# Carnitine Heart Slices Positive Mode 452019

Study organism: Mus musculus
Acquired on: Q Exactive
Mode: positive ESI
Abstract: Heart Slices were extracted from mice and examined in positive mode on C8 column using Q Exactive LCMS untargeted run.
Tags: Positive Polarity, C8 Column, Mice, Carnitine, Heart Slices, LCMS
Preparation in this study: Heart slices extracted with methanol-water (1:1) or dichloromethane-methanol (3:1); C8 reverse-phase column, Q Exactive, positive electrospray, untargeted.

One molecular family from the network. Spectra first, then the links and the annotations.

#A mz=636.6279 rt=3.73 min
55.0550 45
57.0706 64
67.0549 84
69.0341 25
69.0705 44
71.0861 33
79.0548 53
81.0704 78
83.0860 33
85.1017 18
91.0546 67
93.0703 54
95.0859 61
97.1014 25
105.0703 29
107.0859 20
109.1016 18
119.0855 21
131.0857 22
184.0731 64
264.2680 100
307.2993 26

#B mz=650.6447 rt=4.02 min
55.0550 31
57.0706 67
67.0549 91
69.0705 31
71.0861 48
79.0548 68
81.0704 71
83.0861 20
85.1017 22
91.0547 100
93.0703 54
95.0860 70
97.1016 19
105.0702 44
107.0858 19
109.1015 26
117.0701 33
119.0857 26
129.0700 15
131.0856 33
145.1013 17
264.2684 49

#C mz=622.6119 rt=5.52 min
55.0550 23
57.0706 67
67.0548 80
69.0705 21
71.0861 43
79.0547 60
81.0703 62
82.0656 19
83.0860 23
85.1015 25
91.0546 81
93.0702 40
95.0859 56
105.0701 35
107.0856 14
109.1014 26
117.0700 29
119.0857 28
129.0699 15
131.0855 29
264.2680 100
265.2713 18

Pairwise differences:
B - C: 28.0328 (+C2H4)
B - A: 14.0168 (+CH2)

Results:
C: Level 3: Cer 18:1;O2/22:0 | C40H79NO3 | [M+H]+.
B: Lipid: Cer 18:1;O2/24:0 (C42H83NO3, [M+H]+).
A: Lipid: Cer 18:1;O2/23:0 (C41H81NO3, [M+H]+).
